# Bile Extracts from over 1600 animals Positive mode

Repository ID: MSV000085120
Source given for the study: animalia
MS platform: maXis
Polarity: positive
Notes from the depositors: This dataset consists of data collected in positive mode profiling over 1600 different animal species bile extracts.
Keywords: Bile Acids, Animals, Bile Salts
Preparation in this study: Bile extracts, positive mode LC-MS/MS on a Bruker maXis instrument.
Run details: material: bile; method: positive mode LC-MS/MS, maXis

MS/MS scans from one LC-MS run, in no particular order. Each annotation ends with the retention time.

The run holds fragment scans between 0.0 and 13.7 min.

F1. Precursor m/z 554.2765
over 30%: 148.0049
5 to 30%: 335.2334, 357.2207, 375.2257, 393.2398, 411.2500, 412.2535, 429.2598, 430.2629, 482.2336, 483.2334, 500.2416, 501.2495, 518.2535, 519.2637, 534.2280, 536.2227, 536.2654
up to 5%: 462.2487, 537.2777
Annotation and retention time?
Level 3: related to the [M+Na]+ ion of Taurocholic acid, CC(CCC(O)=NCCS(=O)(=O)O)C1CCC2C3C(O)CC4CC(O)CCC4(C)C3CC(O)C12C, with +O (+15.9949 Da). So [M+Na]+ of C26H45NO8S. The formula is firmer than the structure. Elutes at 3.54 min.
Peak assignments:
  536.2654: C26H43NNaO7S+ (H2O lost)
  429.2598: C24H38NaO5+
  148.0049: C2H7NNaO3S+

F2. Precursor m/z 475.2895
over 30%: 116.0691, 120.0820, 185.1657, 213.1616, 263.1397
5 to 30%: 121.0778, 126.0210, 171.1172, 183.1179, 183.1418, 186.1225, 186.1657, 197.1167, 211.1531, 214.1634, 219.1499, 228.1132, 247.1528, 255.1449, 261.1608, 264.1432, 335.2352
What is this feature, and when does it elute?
Ion C25H39N4O5+, likely [M+H]+ of C25H38N4O5; structure open. Likely class: Polypeptides. (p = 0.92). Elutes at 3.67 min.
Structure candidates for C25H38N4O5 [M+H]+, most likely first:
  CC(C)CC(N)C(=O)NC(C(=O)NC(Cc1ccccc1)C(=O)N1CCCC1C(=O)O)C(C)C (in silico) 6%
  CCC(C)C(N)C(=O)NC(C(=O)NC(Cc1ccccc1)C(=O)N1CCCC1C(=O)O)C(C)C (in silico) 4%
  not listed 90%
Peak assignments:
  335.2352: C19H31N2O3+
  263.1397: C14H19N2O3+
  261.1608: C15H21N2O2+
  255.1449: C11H19N4O3+
  228.1132: C13H14N3O+
  219.1499: C13H19N2O+
  213.1616: C11H21N2O2+
  197.1167: C11H17O3+
  185.1657: C10H21N2O+
  183.1179: C14H15+
  171.1172: C13H15+
  120.0820: C8H10N+

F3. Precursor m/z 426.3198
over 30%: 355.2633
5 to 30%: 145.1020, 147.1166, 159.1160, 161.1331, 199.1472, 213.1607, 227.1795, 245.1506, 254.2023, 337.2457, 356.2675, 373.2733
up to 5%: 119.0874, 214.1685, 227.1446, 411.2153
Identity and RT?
[M+NH4]+ of C24H40O5: cholic acid, CC(CCC(=O)O)C1CCC2C3C(O)CC4CC(O)CCC4(C)C3CC(O)C12C, or an isomer much like it. Likely class: Steroids and steroid derivatives. (p = 0.97). Elutes at 5.01 min.
Structure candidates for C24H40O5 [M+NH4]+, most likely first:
  cholic acid, CC(CCC(=O)O)C1CCC2C3C(O)CC4CC(O)CCC4(C)C3CC(O)C12C 44%
  Muricholic acid, CC(CCC(=O)O)C1CCC2C3C(O)C(O)C4CC(O)CCC4(C)C3CCC12C 10%
  CC(CCC(=O)O)C1C(O)CC2C3C(O)CC4CCCCC4(C)C3CC(O)C21C 7%
  CC(CCC(=O)O)C1CC(O)C2C3CCC4CC(O)CCC4(C)C3C(O)CC12C 5%
  1,3,12-Trihydroxycholan-24-oic acid, CC(CCC(=O)O)C1CCC2C3CCC4CC(O)CC(O)C4(C)C3CC(O)C12C 4%
  not listed 30%
Peak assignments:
  373.2733: C24H37O3+ (2 H2O + NH3 lost)
  355.2633: C24H35O2+ (H9NO3 lost)
  227.1795: C17H23+
  227.1446: C16H19O+
  199.1472: C15H19+
  161.1331: C12H17+
  159.1160: C12H15+
  147.1166: C11H15+
  145.1020: C11H13+

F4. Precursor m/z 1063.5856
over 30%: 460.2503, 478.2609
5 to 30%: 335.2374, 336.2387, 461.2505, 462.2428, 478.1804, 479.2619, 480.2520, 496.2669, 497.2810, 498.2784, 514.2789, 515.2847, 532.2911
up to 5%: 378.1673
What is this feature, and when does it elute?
Ion formula C52H91N2O16S2+; adduct and structure open. Likely class: Steroids and steroid derivatives. (p = 0.94). Elutes at 3.56 min.
Peak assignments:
  498.2784: C36H36NO+
  462.2428: C32H32NO2+

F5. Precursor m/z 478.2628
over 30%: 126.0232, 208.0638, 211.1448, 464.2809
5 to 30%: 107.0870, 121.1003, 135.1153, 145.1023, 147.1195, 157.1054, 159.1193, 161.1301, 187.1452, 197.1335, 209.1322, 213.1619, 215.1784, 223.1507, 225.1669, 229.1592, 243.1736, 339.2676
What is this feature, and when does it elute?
Ion formula C26H40NO5S+; adduct and structure open. Likely class: Steroids and steroid derivatives. (p = 0.92). Elutes at 3.82 min.
Peak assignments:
  339.2676: C24H35O+
  243.1736: C17H23O+
  229.1592: C16H21O+
  225.1669: C14H25S+
  223.1507: C14H23S+
  215.1784: C16H23+
  209.1322: C16H17+
  208.0638: C7H14NO4S+
  197.1335: C15H17+
  157.1054: C9H17S+
  147.1195: C8H19S+
  145.1023: C11H13+
  126.0232: C2H8NO3S+
  121.1003: C9H13+

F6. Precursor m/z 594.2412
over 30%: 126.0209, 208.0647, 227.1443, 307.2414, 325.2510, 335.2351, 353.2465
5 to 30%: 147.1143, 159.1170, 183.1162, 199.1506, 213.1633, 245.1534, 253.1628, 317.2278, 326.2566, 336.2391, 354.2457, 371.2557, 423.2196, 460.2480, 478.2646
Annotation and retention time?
Ion C26H44NO10S2+, likely [M+H]+ of C26H43NO10S2; structure open. Likely class: Steroids and steroid derivatives. (p = 0.92). Elutes at 3.25 min.
Structure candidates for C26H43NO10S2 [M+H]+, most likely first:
  CC(CCC(=O)NCCS(=O)(=O)O)C1CCC2C3C(O)CC4CC(OS(=O)(=O)O)CCC4(C)C3CC(=O)C12C (in silico) 15%
  CC(CCC(=O)NCCS(=O)(=O)O)C1CCC2C3C(OS(=O)(=O)O)CC4CC(O)CCC4(C)C3CC(=O)C12C (in silico) 3%
  not listed 82%
Peak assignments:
  460.2480: C23H40O7S+•
  423.2196: C23H35O5S+
  353.2465: C24H33O2+
  325.2510: C23H33O+
  317.2278: C24H29+
  307.2414: C23H31+
  253.1628: C15H25OS+
  245.1534: C16H21O2+
  227.1443: C16H19O+
  213.1633: C16H21+
  208.0647: C7H14NO4S+
  199.1506: C12H23S+
  183.1162: C14H15+
  159.1170: C12H15+

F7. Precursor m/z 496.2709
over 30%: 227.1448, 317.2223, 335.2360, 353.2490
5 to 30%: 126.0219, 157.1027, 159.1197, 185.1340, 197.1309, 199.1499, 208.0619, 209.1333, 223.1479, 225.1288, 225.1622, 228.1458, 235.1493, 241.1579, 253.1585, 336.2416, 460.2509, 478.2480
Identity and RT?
Ion formula C26H42NO6S+; adduct and structure open. Likely class: Steroids and steroid derivatives. (p = 1.00). Elutes at 3.93 min.
Peak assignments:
  460.2509: C26H38NO4S+ (2 H2O lost)
  353.2490: C24H33O2+
  335.2360: C24H31O+
  253.1585: C18H21O+
  241.1579: C17H21O+
  235.1493: C18H19+
  227.1448: C16H19O+
  225.1288: C16H17O+
  223.1479: C17H19+
  209.1333: C16H17+
  208.0619: C10H10NO4+
  199.1499: C15H19+
  185.1340: C14H17+
  159.1197: C9H19S+
  126.0219: C2H8NO3S+

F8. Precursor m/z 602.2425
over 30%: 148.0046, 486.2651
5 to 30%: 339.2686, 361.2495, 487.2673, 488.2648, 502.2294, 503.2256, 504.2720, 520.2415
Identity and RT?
[M+Na]+ of C26H45NO9S2: taurodeoxycholic acid 3-sulfate, CC(CCC(=O)NCCS(=O)(=O)O)C1CCC2C3CCC4CC(OS(=O)(=O)O)CCC4(C)C3CC(O)C12C, or an isomer much like it. Likely class: Steroids and steroid derivatives. (p = 0.96). Elutes at 3.89 min.
Structure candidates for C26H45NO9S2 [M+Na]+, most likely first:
  taurodeoxycholic acid 3-sulfate, CC(CCC(=O)NCCS(=O)(=O)O)C1CCC2C3CCC4CC(OS(=O)(=O)O)CCC4(C)C3CC(O)C12C 35%
  Taurochenodeoxycholic acid 3-sulfate, CC(CCC(=O)NCCS(=O)(=O)O)C1CCC2C3C(O)CC4CC(OS(=O)(=O)O)CCC4(C)C3CCC12C 8%
  Taurochenodeoxycholic acid 7-sulfate, CC(CCC(=O)NCCS(=O)(=O)O)C1CCC2C3C(OS(=O)(=O)O)CC4CC(O)CCC4(C)C3CCC12C 5%
  not listed 52%
Peak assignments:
  148.0046: C2H7NNaO3S+

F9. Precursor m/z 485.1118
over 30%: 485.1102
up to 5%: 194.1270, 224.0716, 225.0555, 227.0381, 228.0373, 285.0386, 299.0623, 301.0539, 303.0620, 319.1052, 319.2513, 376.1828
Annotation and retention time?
Ion formula C23H21F3N2NaO3S+; adduct and structure open. This ion alone may not settle the call. (p = 0.90). Elutes at 7.07 min.

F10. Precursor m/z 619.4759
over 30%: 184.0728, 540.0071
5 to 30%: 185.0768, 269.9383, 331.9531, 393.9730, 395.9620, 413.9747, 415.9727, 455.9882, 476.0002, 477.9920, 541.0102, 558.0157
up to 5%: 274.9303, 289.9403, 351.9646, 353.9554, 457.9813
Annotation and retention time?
SM 28:1;O2, C33H67N2O6P, [M+H]+; sphingomyelin by its class-specific fragments. Elutes at 6.90 min.
Peak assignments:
  184.0728: C5H15NO4P+

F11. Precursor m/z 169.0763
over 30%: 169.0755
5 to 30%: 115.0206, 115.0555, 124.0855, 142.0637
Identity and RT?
Ion C11H9N2+, likely [M+H]+ of C11H8N2; structure open. (p = 0.91). Elutes at 2.59 min.
Structure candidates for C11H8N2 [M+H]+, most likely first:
  Norharman, c1ccc2c(c1)[nH]c1cnccc12 22%
  Carboline, c1ccc2c(c1)[nH]c1ncccc12 13%
  5-Carboline, c1ccc2c(c1)[nH]c1ccncc12 5%
  not listed 60%
Peak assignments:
  169.0755: C11H9N2+ precursor
  115.0555: C9H7+ (C2H2N2 lost)

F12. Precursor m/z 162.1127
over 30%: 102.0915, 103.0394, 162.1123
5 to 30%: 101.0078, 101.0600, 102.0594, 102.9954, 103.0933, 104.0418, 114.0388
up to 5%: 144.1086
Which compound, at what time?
Ion formula C7H16NO3+; adduct and structure open. Likely class: Organonitrogen compounds. (p = 1.00). Elutes at 0.26 min.
Peak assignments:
  162.1123: C7H16NO3+ precursor
  103.0394: C4H7O3+ (C3H9N lost)
  102.0915: C5H12NO+ (C2H4O2 lost)
  101.0600: C5H9O2+ (C2H7NO lost)
